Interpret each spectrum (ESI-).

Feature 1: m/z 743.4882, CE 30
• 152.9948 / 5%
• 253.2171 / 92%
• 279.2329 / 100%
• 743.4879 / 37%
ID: PG 16:1_18:2, C40H73O10P, [M-H]-; phosphatidylglycerol (or its isomer BMP) by its class-specific fragments. It comes off at 3.6 min.
Peak assignments: 152.9948 C3H6O5P- | 253.2171 C16H29O2- | 279.2329 C18H31O2- | 743.4879 C40H72O10P- precursor

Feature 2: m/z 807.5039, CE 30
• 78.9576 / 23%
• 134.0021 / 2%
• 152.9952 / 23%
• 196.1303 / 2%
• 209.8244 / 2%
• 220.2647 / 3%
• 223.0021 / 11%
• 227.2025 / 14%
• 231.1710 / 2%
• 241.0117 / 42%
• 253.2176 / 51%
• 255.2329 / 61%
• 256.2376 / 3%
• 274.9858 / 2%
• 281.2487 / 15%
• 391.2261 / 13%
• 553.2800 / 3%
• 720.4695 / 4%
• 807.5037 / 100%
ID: phosphatidylinositol; PI 16:0_16:1; C41H77O13P; [M-H]-. It comes off at 3.9 min.
Peak assignments: 152.9952 C3H6O5P- | 223.0021 C6H8O7P- | 227.2025 C14H27O2- | 241.0117 C6H10O8P- | 253.2176 C16H29O2- | 255.2329 C16H31O2- | 281.2487 C18H33O2- | 391.2261 C19H36O6P- | 807.5037 C41H76O13P- precursor

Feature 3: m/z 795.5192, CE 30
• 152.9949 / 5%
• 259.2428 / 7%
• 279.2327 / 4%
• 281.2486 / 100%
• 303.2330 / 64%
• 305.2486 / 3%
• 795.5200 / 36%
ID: Lipid: PG 18:1_20:4 (C44H77O10P, [M-H]-). It comes off at 3.9 min.
Peak assignments: 152.9949 C3H6O5P- | 259.2428 C19H31- | 279.2327 C18H31O2- | 281.2486 C18H33O2- | 303.2330 C20H31O2- | 795.5200 C44H76O10P- precursor

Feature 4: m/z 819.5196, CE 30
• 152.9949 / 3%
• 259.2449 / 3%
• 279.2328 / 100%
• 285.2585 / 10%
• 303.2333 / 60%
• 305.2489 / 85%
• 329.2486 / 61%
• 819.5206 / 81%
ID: Lipid: PG 40:7 (C46H77O10P, [M-H]-). It comes off at 3.7 min.
Peak assignments: 279.2328 C18H31O2- | 285.2585 C21H33- | 303.2333 C20H31O2- | 305.2489 C20H33O2- | 329.2486 C22H33O2- | 819.5206 C46H76O10P- precursor

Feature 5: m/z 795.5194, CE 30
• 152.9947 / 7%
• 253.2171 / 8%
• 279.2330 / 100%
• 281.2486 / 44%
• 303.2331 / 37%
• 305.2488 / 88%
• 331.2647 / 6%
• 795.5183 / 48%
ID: Level 3: PG 38:5 | C44H77O10P | [M-H]-. It comes off at 3.8 min.
Peak assignments: 253.2171 C16H29O2- | 279.2330 C18H31O2- | 281.2486 C18H33O2- | 303.2331 C20H31O2- | 305.2488 C20H33O2- | 331.2647 C22H35O2- | 795.5183 C44H76O10P- precursor

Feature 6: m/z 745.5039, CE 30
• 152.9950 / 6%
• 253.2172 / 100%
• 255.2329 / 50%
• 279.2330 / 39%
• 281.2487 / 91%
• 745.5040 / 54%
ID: [M-H]- of PG 34:2, C40H75O10P (rule-based lipid annotation). It comes off at 3.9 min.
Peak assignments: 152.9950 C3H6O5P- | 253.2172 C16H29O2- | 255.2329 C16H31O2- | 279.2330 C18H31O2- | 281.2487 C18H33O2- | 745.5040 C40H74O10P- precursor

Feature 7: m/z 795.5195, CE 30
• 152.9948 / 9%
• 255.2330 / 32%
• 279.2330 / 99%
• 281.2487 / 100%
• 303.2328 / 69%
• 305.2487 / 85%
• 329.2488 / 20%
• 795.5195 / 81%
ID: phosphatidylglycerol (or its isomer BMP); PG 38:5; C44H77O10P; [M-H]-. It comes off at 3.8 min.
Peak assignments: 152.9948 C3H6O5P- | 255.2330 C16H31O2- | 279.2330 C18H31O2- | 281.2487 C18H33O2- | 303.2328 C20H31O2- | 305.2487 C20H33O2- | 329.2488 C22H33O2- | 795.5195 C44H76O10P- precursor

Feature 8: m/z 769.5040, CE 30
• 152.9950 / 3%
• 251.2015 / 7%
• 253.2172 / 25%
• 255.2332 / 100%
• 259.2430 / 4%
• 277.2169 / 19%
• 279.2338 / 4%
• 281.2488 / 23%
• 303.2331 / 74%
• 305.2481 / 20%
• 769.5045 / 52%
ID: [M-H]- of PG 16:0_20:4, C42H75O10P (rule-based lipid annotation). It comes off at 3.8 min.
Peak assignments: 251.2015 C16H27O2- | 253.2172 C16H29O2- | 255.2332 C16H31O2- | 259.2430 C19H31- | 277.2169 C18H29O2- | 279.2338 C18H31O2- | 281.2488 C18H33O2- | 303.2331 C20H31O2- | 305.2481 C20H33O2- | 769.5045 C42H74O10P- precursor

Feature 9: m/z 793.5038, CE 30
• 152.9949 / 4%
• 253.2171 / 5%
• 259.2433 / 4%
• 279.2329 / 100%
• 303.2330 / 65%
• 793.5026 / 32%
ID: Lipid: PG 18:2_20:4 (C44H75O10P, [M-H]-). It comes off at 3.6 min.
Peak assignments: 152.9949 C3H6O5P- | 253.2171 C16H29O2- | 279.2329 C18H31O2- | 303.2330 C20H31O2- | 793.5026 C44H74O10P- precursor

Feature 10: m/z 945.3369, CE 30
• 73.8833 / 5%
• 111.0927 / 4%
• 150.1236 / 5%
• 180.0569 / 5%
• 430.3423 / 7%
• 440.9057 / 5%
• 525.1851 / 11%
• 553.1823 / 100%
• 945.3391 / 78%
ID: Not annotated. It comes off at 3.7 min.

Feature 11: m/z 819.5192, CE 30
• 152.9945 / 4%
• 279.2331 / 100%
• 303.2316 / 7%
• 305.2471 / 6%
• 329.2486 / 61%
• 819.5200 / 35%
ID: Lipid: PG 18:2_22:5 (C46H77O10P, [M-H]-). It comes off at 3.6 min.
Peak assignments: 279.2331 C18H31O2- | 329.2486 C22H33O2- | 819.5200 C46H76O10P- precursor

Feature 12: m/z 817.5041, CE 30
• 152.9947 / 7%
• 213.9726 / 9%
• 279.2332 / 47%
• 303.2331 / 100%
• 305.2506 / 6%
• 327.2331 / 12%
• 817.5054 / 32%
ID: Fragments are those of a phosphatidylglycerol (or its isomer BMP). Mass fits PG 20:4_20:4, C46H75O10P, as [M-H]-. It comes off at 3.6 min.
Peak assignments: 279.2332 C18H31O2- | 303.2331 C20H31O2- | 327.2331 C22H31O2- | 817.5054 C46H74O10P- precursor

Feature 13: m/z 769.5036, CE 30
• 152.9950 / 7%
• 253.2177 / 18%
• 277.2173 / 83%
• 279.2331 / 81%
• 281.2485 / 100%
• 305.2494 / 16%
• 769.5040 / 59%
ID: [M-H]- of PG 36:4, C42H75O10P (rule-based lipid annotation). It comes off at 3.7 min.
Peak assignments: 152.9950 C3H6O5P- | 253.2177 C16H29O2- | 277.2173 C18H29O2- | 279.2331 C18H31O2- | 281.2485 C18H33O2- | 305.2494 C20H33O2- | 769.5040 C42H74O10P- precursor

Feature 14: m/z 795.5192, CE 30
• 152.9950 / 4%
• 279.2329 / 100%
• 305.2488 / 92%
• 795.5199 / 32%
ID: Head-group and chain ions give phosphatidylglycerol (or its isomer BMP): PG 18:2_20:3, C44H77O10P, [M-H]-. It comes off at 3.7 min.
Peak assignments: 279.2329 C18H31O2- | 305.2488 C20H33O2- | 795.5199 C44H76O10P- precursor

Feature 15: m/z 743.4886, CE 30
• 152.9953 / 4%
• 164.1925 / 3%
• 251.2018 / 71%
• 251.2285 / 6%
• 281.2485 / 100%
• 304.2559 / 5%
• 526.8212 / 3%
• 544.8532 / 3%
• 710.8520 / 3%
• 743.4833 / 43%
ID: Fragments are those of a phosphatidylglycerol (or its isomer BMP). Mass fits PG 16:2_18:1, C40H73O10P, as [M-H]-. It comes off at 3.7 min.
Peak assignments: 152.9953 C3H6O5P- | 251.2018 C16H27O2- | 281.2485 C18H33O2- | 743.4833 C40H72O10P- precursor

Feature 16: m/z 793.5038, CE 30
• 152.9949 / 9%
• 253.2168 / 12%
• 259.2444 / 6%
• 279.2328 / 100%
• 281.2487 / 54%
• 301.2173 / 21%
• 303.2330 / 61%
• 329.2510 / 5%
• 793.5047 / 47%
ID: phosphatidylglycerol (or its isomer BMP); PG 38:6; C44H75O10P; [M-H]-. Only the total of carbons and double bonds is known. It comes off at 3.7 min.
Peak assignments: 152.9949 C3H6O5P- | 253.2168 C16H29O2- | 279.2328 C18H31O2- | 281.2487 C18H33O2- | 301.2173 C20H29O2- | 303.2330 C20H31O2- | 793.5047 C44H74O10P- precursor

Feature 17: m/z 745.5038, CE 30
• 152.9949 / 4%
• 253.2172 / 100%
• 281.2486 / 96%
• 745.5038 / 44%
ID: phosphatidylglycerol (or its isomer BMP); PG 16:1_18:1; C40H75O10P; [M-H]-. Double-bond positions are not determined. It comes off at 3.8 min.
Peak assignments: 253.2172 C16H29O2- | 281.2486 C18H33O2- | 745.5038 C40H74O10P- precursor

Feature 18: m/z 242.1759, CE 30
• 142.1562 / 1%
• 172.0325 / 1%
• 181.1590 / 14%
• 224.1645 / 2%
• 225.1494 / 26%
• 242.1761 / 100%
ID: Ion C13H24NO3-, likely [M-H]- of C13H25NO3; structure open. It comes off at 2.9 min.
Peak assignments: 181.1590 C12H21O- | 224.1645 C13H22NO2- | 225.1494 C13H21O3- | 242.1761 C13H24NO3- precursor
Structure candidates for C13H25NO3 [M-H]-, most likely first: 13-amino-13-oxotridecanoic acid, NC(=O)CCCCCCCCCCCC(=O)O (in silico) 17% | other 83%

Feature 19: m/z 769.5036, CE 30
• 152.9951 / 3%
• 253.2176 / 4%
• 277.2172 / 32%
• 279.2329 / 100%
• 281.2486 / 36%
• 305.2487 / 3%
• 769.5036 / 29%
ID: phosphatidylglycerol (or its isomer BMP); PG 18:2_18:2; C42H75O10P; [M-H]-. It comes off at 3.7 min.
Peak assignments: 277.2172 C18H29O2- | 279.2329 C18H31O2- | 281.2486 C18H33O2- | 769.5036 C42H74O10P- precursor

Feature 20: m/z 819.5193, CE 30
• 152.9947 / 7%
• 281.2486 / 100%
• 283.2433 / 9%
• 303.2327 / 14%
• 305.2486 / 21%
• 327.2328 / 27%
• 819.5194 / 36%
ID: [M-H]- of PG 40:7, C46H77O10P (rule-based lipid annotation). It comes off at 3.8 min.
Peak assignments: 281.2486 C18H33O2- | 283.2433 C21H31- | 303.2327 C20H31O2- | 305.2486 C20H33O2- | 327.2328 C22H31O2- | 819.5194 C46H76O10P- precursor

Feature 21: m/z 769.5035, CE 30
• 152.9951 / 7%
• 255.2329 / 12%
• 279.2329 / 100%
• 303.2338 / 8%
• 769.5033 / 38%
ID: Level 3: PG 18:2_18:2 | C42H75O10P | [M-H]-. It comes off at 3.9 min.
Peak assignments: 152.9951 C3H6O5P- | 255.2329 C16H31O2- | 279.2329 C18H31O2- | 303.2338 C20H31O2- | 769.5033 C42H74O10P- precursor

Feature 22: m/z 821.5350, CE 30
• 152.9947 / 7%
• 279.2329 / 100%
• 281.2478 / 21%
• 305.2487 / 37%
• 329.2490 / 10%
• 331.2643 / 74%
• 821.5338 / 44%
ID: PG 40:6, C46H79O10P, [M-H]-; phosphatidylglycerol (or its isomer BMP) by its class-specific fragments. It comes off at 3.9 min.
Peak assignments: 279.2329 C18H31O2- | 281.2478 C18H33O2- | 305.2487 C20H33O2- | 329.2490 C22H33O2- | 331.2643 C22H35O2- | 821.5338 C46H78O10P- precursor

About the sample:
Source: Homo sapiens
Mass spectrometer: Thermo Q Exactive HF hybrid Orbitrap
Preparation in this study: Cells extracted with methanol/MTBE; reversed-phase CSH C18 UHPLC with Q Exactive HF Orbitrap, positive and negative ESI; MS-DIAL processing.
Mass range: lowmz
Method: reversed phase C18, negative mode
Time: 6 days
Material: iPSC-derived cardiomyocytes
Treatment: fatty acid supplementation
Genotype: HADHA mutant
Title: TFPa/HADHA is required for fatty acid beta-oxidation and cardiolipin re-modeling in human cardiomyocytes (part-I)
